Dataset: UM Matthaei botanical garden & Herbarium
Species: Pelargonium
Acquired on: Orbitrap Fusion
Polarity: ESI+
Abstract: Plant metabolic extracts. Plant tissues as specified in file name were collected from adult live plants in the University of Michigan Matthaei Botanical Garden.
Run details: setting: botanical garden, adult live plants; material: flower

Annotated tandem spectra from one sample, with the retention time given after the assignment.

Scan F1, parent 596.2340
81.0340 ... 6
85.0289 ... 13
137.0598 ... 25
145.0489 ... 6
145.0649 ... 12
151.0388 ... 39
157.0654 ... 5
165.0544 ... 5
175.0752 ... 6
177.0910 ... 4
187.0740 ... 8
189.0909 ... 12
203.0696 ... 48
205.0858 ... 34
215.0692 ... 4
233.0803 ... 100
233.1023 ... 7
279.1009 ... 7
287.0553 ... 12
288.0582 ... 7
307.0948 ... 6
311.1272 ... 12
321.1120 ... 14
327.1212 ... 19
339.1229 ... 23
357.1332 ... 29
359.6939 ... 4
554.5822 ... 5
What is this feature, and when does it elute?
[M+NH4]+ of C28H34O13: 8-Hydroxypinoresinol-acetat, COc1cc(C2OCC3(OC(C)=O)C(c4ccc(OC5OC(CO)C(O)C(O)C5O)c(OC)c4)OCC23)ccc1O, or an isomer much like it. Class: Lignan glycosides. tR 290 s.
Chance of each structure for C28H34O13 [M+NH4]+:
  8-Hydroxypinoresinol-acetat, COc1cc(C2OCC3(OC(C)=O)C(c4ccc(OC5OC(CO)C(O)C(O)C5O)c(OC)c4)OCC23)ccc1O, p=26%
  COc1cc(C2OCC3C(c4ccc(OC5OC(CO)C(O)C(O)C5O)c(OC)c4)OCC23OC(C)=O)ccc1O (in silico), p=12%
  none of these, p=62%
Fragment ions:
  357.1332 = C20H21O6+
  339.1229 = C20H19O5+
  321.1120 = C20H17O4+
  311.1272 = C19H19O4+
  287.0553 = C15H11O6+
  279.1009 = C18H15O3+
  233.1023 = C10H17O6+
  233.0803 = C13H13O4+
  205.0858 = C12H13O3+
  203.0696 = C12H11O3+
  189.0909 = C12H13O2+
  177.0910 = C11H13O2+
  175.0752 = C11H11O2+
  165.0544 = C9H9O3+
  157.0654 = C11H9O+
  151.0388 = C8H7O3+
  145.0649 = C10H9O+
  145.0489 = C6H9O4+
  137.0598 = C8H9O2+
  85.0289 = C4H5O2+
  81.0340 = C5H5O+

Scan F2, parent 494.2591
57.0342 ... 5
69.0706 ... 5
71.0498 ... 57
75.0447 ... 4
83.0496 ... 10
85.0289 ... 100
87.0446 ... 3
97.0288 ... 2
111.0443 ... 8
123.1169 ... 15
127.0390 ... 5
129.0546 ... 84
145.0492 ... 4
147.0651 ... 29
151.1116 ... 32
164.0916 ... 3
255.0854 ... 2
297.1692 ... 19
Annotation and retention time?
Likely formula C22H36O11 ([M+NH4]+, ion C22H40NO11+). tR 331 s.
Chance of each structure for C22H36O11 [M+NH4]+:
  CC(C)=CCCC(C)=CC(=O)OC1OC(COC2OC(C)C(O)C(O)C2O)C(O)C(O)C1O, p=22%
  none of these, p=78%
Fragment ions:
  297.1692 = C16H25O5+ (C6H15NO6 lost)
  151.1116 = C10H15O+
  147.0651 = C6H11O4+
  129.0546 = C6H9O3+
  127.0390 = C6H7O3+
  123.1169 = C9H15+
  111.0443 = C6H7O2+
  85.0289 = C4H5O2+
  83.0496 = C5H7O+
  75.0447 = C3H7O2+
  71.0498 = C4H7O+
  69.0706 = C5H9+
  57.0342 = C3H5O+

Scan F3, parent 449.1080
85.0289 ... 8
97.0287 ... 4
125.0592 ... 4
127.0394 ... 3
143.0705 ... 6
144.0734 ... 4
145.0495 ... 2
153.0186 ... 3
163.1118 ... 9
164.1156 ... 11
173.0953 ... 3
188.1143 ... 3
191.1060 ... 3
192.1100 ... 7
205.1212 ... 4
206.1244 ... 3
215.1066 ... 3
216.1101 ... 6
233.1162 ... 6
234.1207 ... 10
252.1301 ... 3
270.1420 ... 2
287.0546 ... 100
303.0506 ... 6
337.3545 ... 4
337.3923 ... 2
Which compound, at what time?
Composition C21H21O11+; not identified further. tR 290 s.
Fragment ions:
  303.0506 = C15H11O7+ (C6H10O4 lost)
  287.0546 = C15H11O6+ (C6H10O5 lost)
  163.1118 = C11H15O+
  143.0705 = C7H11O3+
  85.0289 = C4H5O2+

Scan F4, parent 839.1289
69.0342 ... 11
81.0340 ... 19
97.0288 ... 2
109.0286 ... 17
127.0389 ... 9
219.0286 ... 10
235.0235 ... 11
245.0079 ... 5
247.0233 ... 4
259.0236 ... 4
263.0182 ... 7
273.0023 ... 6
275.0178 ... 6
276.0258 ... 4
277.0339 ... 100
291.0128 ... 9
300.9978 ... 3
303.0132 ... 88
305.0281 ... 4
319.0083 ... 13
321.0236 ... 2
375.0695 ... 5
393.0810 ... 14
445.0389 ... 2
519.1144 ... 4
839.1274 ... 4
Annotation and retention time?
Composition C38H31O22+; not identified further. Class: Tannins. tR 311 s.
Fragment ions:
  839.1274 = C38H31O22+ precursor
  393.0810 = C18H17O10+
  291.0128 = C13H7O8+
  277.0339 = C13H9O7+
  275.0178 = C13H7O7+
  263.0182 = C12H7O7+
  259.0236 = C13H7O6+
  247.0233 = C12H7O6+
  235.0235 = C11H7O6+
  219.0286 = C11H7O5+
  127.0389 = C6H7O3+
  109.0286 = C6H5O2+
  81.0340 = C5H5O+
  69.0342 = C4H5O+

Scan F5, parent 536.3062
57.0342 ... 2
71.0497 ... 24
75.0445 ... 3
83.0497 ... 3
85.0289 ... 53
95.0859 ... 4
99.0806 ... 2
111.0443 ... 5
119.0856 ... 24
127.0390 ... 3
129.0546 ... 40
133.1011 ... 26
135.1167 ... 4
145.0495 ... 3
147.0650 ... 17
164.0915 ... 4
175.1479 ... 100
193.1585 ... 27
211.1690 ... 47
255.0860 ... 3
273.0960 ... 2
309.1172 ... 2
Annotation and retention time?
Likely formula C25H42O11 ([M+NH4]+, ion C25H46NO11+). tR 278 s.
Fragment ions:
  211.1690 = C13H23O2+
  193.1585 = C13H21O+
  175.1479 = C13H19+
  147.0650 = C6H11O4+
  135.1167 = C10H15+
  133.1011 = C10H13+
  129.0546 = C6H9O3+
  119.0856 = C9H11+
  111.0443 = C6H7O2+
  85.0289 = C4H5O2+
  71.0497 = C4H7O+

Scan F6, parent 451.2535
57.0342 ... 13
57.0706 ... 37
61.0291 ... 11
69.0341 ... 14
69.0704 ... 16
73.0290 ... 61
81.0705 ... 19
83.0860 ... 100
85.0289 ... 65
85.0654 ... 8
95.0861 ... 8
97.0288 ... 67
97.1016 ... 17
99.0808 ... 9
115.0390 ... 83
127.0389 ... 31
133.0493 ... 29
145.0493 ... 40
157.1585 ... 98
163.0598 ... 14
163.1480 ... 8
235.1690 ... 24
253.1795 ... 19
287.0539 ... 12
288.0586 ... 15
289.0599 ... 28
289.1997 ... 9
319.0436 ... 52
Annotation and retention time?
Composition C21H39O10+; not identified further. tR 269 s.
Fragment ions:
  253.1795 = C15H25O3+ (C6H14O7 lost)
  235.1690 = C15H23O2+
  163.1480 = C12H19+
  163.0598 = C6H11O5+
  157.1585 = C10H21O+
  145.0493 = C6H9O4+
  133.0493 = C5H9O4+
  127.0389 = C6H7O3+
  115.0390 = C5H7O3+
  99.0808 = C6H11O+
  97.1016 = C7H13+
  97.0288 = C5H5O2+
  95.0861 = C7H11+
  85.0654 = C5H9O+
  85.0289 = C4H5O2+
  83.0860 = C6H11+
  81.0705 = C6H9+
  73.0290 = C3H5O2+
  69.0704 = C5H9+
  69.0341 = C4H5O+
  61.0291 = C2H5O2+
  57.0706 = C4H9+
  57.0342 = C3H5O+

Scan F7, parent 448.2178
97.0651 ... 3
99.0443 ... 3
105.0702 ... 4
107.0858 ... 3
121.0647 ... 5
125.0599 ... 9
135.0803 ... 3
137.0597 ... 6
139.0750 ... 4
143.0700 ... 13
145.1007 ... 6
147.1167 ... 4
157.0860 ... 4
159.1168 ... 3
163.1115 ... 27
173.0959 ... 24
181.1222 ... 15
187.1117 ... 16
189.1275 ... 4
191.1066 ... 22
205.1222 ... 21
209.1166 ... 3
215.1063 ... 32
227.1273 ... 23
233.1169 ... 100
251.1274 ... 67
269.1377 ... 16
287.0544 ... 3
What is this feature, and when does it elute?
Likely formula C20H30O10 ([M+NH4]+, ion C20H34NO10+). tR 288 s.
Chance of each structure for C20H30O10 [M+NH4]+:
  CC(C=CC(=O)O)=CC=CCC(OC1OC(CO)C(O)C(O)C1O)C(C)CC(=O)O, p=41%
  none of these, p=59%
Fragment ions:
  269.1377 = C14H21O5+ (C6H13NO5 lost)
  251.1274 = C14H19O4+ (C6H15NO6 lost)
  233.1169 = C14H17O3+
  227.1273 = C12H19O4+
  215.1063 = C14H15O2+
  205.1222 = C13H17O2+
  191.1066 = C12H15O2+
  189.1275 = C13H17O+
  187.1117 = C13H15O+
  181.1222 = C11H17O2+
  173.0959 = C12H13O+
  163.1115 = C11H15O+
  157.0860 = C8H13O3+
  147.1167 = C11H15+
  145.1007 = C11H13+
  143.0700 = C7H11O3+
  137.0597 = C8H9O2+
  125.0599 = C7H9O2+
  121.0647 = C8H9O+

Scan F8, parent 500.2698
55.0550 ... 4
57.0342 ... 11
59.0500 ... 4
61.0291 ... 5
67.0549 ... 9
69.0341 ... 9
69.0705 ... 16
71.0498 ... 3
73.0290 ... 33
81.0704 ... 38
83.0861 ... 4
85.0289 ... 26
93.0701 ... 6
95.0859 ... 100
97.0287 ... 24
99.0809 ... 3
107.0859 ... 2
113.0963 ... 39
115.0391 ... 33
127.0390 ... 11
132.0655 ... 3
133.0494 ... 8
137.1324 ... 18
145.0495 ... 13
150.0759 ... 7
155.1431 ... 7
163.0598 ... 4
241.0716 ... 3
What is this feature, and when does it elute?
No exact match. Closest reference: Linalyl beta-vicianoside, C=CC(C)(CCC=C(C)C)OC1OC(COC2OCC(O)C(O)C2O)C(O)C(O)C1O ([M+NH4]+ 466.2647), shifted by +34.0055 (+H2O2). Formula C21H38O12, [M+NH4]+. The scaffold is a hypothesis. tR 277 s.
Fragment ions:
  241.0716 = C11H13O6+
  163.0598 = C6H11O5+
  150.0759 = C5H12NO4+
  145.0495 = C6H9O4+
  137.1324 = C10H17+
  133.0494 = C5H9O4+
  127.0390 = C6H7O3+
  115.0391 = C5H7O3+
  97.0287 = C5H5O2+
  95.0859 = C7H11+
  93.0701 = C7H9+
  85.0289 = C4H5O2+
  81.0704 = C6H9+
  73.0290 = C3H5O2+
  69.0705 = C5H9+
  69.0341 = C4H5O+
  67.0549 = C5H7+
  61.0291 = C2H5O2+
  57.0342 = C3H5O+
  55.0550 = C4H7+

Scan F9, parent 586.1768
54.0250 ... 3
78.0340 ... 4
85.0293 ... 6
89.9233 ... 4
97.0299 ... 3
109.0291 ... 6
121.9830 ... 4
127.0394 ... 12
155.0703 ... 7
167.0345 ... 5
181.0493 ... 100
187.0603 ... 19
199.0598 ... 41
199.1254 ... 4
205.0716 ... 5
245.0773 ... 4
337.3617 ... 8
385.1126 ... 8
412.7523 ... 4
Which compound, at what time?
Likely formula C25H28O15 ([M+NH4]+, ion C25H32NO15+). Class: Tannins. tR 287 s.
Fragment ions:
  385.1126 = C17H21O10+
  205.0716 = C8H13O6+
  199.0598 = C9H11O5+
  187.0603 = C8H11O5+
  181.0493 = C9H9O4+
  167.0345 = C8H7O4+
  155.0703 = C8H11O3+
  127.0394 = C6H7O3+
  109.0291 = C6H5O2+
  85.0293 = C4H5O2+

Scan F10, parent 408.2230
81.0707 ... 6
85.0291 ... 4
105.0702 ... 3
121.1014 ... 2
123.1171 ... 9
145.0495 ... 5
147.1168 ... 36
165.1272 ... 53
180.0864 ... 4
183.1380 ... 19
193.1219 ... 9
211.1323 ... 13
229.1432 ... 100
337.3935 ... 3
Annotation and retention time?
Likely formula C18H30O9 ([M+NH4]+, ion C18H34NO9+). tR 320 s.
Fragment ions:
  229.1432 = C12H21O4+ (C6H13NO5 lost)
  211.1323 = C12H19O3+ (C6H15NO6 lost)
  193.1219 = C12H17O2+
  183.1380 = C11H19O2+
  180.0864 = C6H14NO5+
  165.1272 = C11H17O+
  147.1168 = C11H15+
  145.0495 = C6H9O4+
  123.1171 = C9H15+
  81.0707 = C6H9+

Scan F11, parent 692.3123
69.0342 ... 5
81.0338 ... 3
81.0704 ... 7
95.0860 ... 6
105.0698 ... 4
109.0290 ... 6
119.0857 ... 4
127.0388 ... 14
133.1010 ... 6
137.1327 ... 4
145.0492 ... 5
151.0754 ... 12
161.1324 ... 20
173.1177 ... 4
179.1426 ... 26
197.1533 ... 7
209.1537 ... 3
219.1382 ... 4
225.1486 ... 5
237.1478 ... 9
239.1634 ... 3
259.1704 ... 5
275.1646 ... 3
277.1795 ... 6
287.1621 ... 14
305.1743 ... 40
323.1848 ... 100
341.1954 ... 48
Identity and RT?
Likely formula C31H46O16 ([M+NH4]+, ion C31H50NO16+). tR 320 s.
Fragment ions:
  341.1954 = C18H29O6+
  323.1848 = C18H27O5+
  305.1743 = C18H25O4+
  277.1795 = C17H25O3+
  259.1704 = C17H23O2+
  237.1478 = C14H21O3+
  225.1486 = C13H21O3+
  197.1533 = C12H21O2+
  179.1426 = C12H19O+
  173.1177 = C9H17O3+
  161.1324 = C12H17+
  151.0754 = C9H11O2+
  145.0492 = C6H9O4+
  137.1327 = C10H17+
  133.1010 = C10H13+
  127.0388 = C6H7O3+
  119.0857 = C9H11+
  109.0290 = C6H5O2+
  95.0860 = C7H11+
  81.0704 = C6H9+
  69.0342 = C4H5O+

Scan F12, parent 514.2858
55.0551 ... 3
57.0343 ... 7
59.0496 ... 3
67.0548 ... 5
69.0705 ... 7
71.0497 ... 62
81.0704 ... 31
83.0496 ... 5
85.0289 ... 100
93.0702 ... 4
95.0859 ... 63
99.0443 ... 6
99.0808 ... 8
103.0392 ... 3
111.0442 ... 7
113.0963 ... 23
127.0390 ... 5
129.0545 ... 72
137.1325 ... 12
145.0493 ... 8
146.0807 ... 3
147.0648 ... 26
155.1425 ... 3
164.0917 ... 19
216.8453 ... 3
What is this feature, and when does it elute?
Likely formula C22H40O12 ([M+NH4]+, ion C22H44NO12+). tR 279 s.
Fragment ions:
  164.0917 = C6H14NO4+
  147.0648 = C6H11O4+
  145.0493 = C6H9O4+
  137.1325 = C10H17+
  129.0545 = C6H9O3+
  127.0390 = C6H7O3+
  113.0963 = C7H13O+
  111.0442 = C6H7O2+
  99.0808 = C6H11O+
  99.0443 = C5H7O2+
  95.0859 = C7H11+
  93.0702 = C7H9+
  85.0289 = C4H5O2+
  83.0496 = C5H7O+
  81.0704 = C6H9+
  71.0497 = C4H7O+
  69.0705 = C5H9+
  67.0548 = C5H7+
  57.0343 = C3H5O+

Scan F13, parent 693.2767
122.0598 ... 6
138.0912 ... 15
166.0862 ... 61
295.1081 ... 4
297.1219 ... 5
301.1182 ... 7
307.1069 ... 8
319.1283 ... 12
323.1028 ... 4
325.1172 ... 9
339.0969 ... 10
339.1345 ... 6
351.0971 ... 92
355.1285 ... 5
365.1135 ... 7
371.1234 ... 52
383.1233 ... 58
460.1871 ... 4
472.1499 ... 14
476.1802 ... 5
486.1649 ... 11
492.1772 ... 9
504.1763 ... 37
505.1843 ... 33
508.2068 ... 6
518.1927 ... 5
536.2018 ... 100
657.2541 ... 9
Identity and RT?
Likely formula C35H40N4O11 ([M+H]+, ion C35H41N4O11+). Class: Tetrapyrroles and derivatives. tR 296 s.
Fragment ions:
  657.2541 = C35H37N4O9+ (2 H2O lost)
  536.2018 = C28H30N3O8+ (C7H11NO3 lost)
  518.1927 = C28H28N3O7+ (C7H13NO4 lost)
  508.2068 = C27H30N3O7+ (C8H11NO4 lost)
  504.1763 = C27H26N3O7+ (C8H15NO4 lost)
  492.1772 = C26H26N3O7+
  486.1649 = C27H24N3O6+
  476.1802 = C26H26N3O6+
  472.1499 = C26H22N3O6+
  460.1871 = C26H26N3O5+
  383.1233 = C20H19N2O6+
  371.1234 = C19H19N2O6+
  365.1135 = C20H17N2O5+
  355.1285 = C19H19N2O5+
  351.0971 = C19H15N2O5+
  339.1345 = C19H19N2O4+
  339.0969 = C18H15N2O5+
  323.1028 = C18H15N2O4+
  319.1283 = C16H19N2O5+
  307.1069 = C18H15N2O3+
  301.1182 = C16H17N2O4+
  295.1081 = C17H15N2O3+
  166.0862 = C9H12NO2+
  138.0912 = C8H12NO+
  122.0598 = C7H8NO+

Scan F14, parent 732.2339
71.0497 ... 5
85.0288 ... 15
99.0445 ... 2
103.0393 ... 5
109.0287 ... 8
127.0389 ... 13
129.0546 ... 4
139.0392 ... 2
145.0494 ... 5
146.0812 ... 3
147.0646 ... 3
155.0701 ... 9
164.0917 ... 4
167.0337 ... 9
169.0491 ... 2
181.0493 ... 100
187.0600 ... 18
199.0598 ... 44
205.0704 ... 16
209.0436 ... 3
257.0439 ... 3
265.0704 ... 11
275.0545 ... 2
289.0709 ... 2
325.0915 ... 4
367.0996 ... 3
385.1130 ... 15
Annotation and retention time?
Likely formula C31H38O19 ([M+NH4]+, ion C31H42NO19+). Class: Tannins. tR 278 s.
Fragment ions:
  385.1130 = C17H21O10+
  325.0915 = C15H17O8+
  265.0704 = C13H13O6+
  205.0704 = C8H13O6+
  199.0598 = C9H11O5+
  187.0600 = C8H11O5+
  181.0493 = C9H9O4+
  167.0337 = C8H7O4+
  155.0701 = C8H11O3+
  145.0494 = C6H9O4+
  129.0546 = C6H9O3+
  127.0389 = C6H7O3+
  109.0287 = C6H5O2+
  103.0393 = C4H7O3+
  85.0288 = C4H5O2+
  71.0497 = C4H7O+

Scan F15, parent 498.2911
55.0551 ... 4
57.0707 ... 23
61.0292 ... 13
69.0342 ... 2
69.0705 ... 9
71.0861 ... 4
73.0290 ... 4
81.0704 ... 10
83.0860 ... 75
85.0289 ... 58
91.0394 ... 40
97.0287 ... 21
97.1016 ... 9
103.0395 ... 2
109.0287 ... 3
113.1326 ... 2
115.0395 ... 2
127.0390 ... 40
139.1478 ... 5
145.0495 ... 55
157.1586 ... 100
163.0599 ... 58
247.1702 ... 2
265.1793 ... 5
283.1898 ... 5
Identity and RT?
Likely formula C22H40O11 ([M+NH4]+, ion C22H44NO11+). tR 324 s.
Chance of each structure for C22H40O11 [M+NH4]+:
  CC(C)=CCCC(C)CCOC1OC(CO)C(OC2OC(CO)C(O)C(O)C2O)C(O)C1O, p=8%
  CC1CCC(C(C)C)C(OC2OC(CO)C(O)C(O)C2OC2OC(CO)C(O)C(O)C2O)C1, p=4%
  none of these, p=88%
Fragment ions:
  265.1793 = C16H25O3+
  163.0599 = C6H11O5+
  157.1586 = C10H21O+
  145.0495 = C6H9O4+
  139.1478 = C10H19+
  127.0390 = C6H7O3+
  97.1016 = C7H13+
  97.0287 = C5H5O2+
  91.0394 = C3H7O3+
  85.0289 = C4H5O2+
  83.0860 = C6H11+
  81.0704 = C6H9+
  73.0290 = C3H5O2+
  71.0861 = C5H11+
  69.0705 = C5H9+
  61.0292 = C2H5O2+
  57.0707 = C4H9+

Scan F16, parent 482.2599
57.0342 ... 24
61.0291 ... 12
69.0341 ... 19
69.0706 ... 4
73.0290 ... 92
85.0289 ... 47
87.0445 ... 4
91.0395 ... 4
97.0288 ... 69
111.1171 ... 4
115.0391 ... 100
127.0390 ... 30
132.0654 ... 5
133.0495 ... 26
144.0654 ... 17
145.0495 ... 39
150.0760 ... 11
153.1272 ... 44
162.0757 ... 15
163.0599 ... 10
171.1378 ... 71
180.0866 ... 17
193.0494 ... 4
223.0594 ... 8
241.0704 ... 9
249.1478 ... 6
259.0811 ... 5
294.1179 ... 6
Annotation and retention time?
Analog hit: 1-Octen-3-yl primeveroside | C=CC(CCCCC)OC1OC(COC2OCC(O)C(O)C2O)C(O)C(O)C1O | [M+NH4]+ | delta +42.0106 | +C2H2O. Formula C21H36O11, [M+NH4]+. The scaffold is a hypothesis. tR 339 s.
Fragment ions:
  259.0811 = C11H15O7+
  249.1478 = C15H21O3+
  241.0704 = C11H13O6+
  223.0594 = C11H11O5+
  193.0494 = C10H9O4+
  180.0866 = C6H14NO5+
  163.0599 = C6H11O5+
  153.1272 = C10H17O+
  150.0760 = C5H12NO4+
  145.0495 = C6H9O4+
  133.0495 = C5H9O4+
  127.0390 = C6H7O3+
  115.0391 = C5H7O3+
  111.1171 = C8H15+
  97.0288 = C5H5O2+
  87.0445 = C4H7O2+
  85.0289 = C4H5O2+
  73.0290 = C3H5O2+
  69.0706 = C5H9+
  69.0341 = C4H5O+
  61.0291 = C2H5O2+
  57.0342 = C3H5O+

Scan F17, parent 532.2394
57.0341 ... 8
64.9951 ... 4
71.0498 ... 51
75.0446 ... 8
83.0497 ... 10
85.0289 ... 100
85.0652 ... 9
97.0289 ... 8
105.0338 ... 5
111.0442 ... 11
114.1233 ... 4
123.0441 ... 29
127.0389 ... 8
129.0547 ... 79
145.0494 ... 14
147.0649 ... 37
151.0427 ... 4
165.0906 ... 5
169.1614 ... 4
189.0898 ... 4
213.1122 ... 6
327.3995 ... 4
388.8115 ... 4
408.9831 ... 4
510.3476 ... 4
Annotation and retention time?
Likely formula C24H34O12 ([M+NH4]+, ion C24H38NO12+). tR 303 s.
Fragment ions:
  213.1122 = C11H17O4+
  165.0906 = C10H13O2+
  147.0649 = C6H11O4+
  145.0494 = C6H9O4+
  129.0547 = C6H9O3+
  127.0389 = C6H7O3+
  123.0441 = C7H7O2+
  111.0442 = C6H7O2+
  105.0338 = C7H5O+
  97.0289 = C5H5O2+
  85.0652 = C5H9O+
  85.0289 = C4H5O2+
  83.0497 = C5H7O+
  75.0446 = C3H7O2+
  71.0498 = C4H7O+
  57.0341 = C3H5O+

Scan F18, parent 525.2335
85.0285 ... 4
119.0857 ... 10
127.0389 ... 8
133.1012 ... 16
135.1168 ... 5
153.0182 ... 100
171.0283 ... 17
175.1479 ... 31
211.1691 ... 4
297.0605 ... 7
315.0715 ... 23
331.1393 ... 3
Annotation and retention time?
Level 3: C26H36O11 | [M+H]+ | C(OC(=O)c1cc(O)c(O)c(O)c1)C1OC(OC(C)CCC2=C(C)CC(=O)CC2(C)C)C(O)C(O)C1O or isomer. tR 305 s.
Fragment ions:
  315.0715 = C13H15O9+
  297.0605 = C13H13O8+
  211.1691 = C13H23O2+
  175.1479 = C13H19+
  171.0283 = C7H7O5+
  153.0182 = C7H5O4+
  135.1168 = C10H15+
  133.1012 = C10H13+
  127.0389 = C6H7O3+
  119.0857 = C9H11+
  85.0285 = C4H5O2+

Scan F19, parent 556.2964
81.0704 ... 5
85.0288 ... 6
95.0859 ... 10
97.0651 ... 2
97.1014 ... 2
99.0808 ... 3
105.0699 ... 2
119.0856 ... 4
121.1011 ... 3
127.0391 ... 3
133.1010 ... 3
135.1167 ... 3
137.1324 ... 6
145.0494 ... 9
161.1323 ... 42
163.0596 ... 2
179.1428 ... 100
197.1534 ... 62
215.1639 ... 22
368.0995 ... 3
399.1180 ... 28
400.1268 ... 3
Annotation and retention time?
Likely formula C24H42O13 ([M+NH4]+, ion C24H46NO13+). tR 283 s.
Fragment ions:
  215.1639 = C12H23O3+
  197.1534 = C12H21O2+
  179.1428 = C12H19O+
  161.1323 = C12H17+
  145.0494 = C6H9O4+
  137.1324 = C10H17+
  95.0859 = C7H11+
  85.0288 = C4H5O2+
  81.0704 = C6H9+

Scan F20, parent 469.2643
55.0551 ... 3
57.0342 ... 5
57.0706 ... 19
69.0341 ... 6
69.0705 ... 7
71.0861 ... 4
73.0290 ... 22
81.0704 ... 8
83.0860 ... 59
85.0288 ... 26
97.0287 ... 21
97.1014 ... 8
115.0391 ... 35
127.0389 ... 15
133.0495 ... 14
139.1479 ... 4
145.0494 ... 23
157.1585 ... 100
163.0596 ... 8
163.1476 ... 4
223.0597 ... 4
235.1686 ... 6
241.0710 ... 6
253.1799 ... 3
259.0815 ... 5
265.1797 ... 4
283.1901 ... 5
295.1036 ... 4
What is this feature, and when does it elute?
Likely formula C21H40O11 ([M+H]+, ion C21H41O11+). Class: Fatty Acyls. tR 268 s.
Fragment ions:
  295.1036 = C11H19O9+ (C10H22O2 lost)
  241.0710 = C11H13O6+
  235.1686 = C15H23O2+
  223.0597 = C11H11O5+
  163.0596 = C6H11O5+
  157.1585 = C10H21O+
  145.0494 = C6H9O4+
  133.0495 = C5H9O4+
  127.0389 = C6H7O3+
  115.0391 = C5H7O3+
  97.1014 = C7H13+
  97.0287 = C5H5O2+
  85.0288 = C4H5O2+
  83.0860 = C6H11+
  81.0704 = C6H9+
  73.0290 = C3H5O2+
  71.0861 = C5H11+
  69.0705 = C5H9+
  69.0341 = C4H5O+
  57.0706 = C4H9+
  57.0342 = C3H5O+
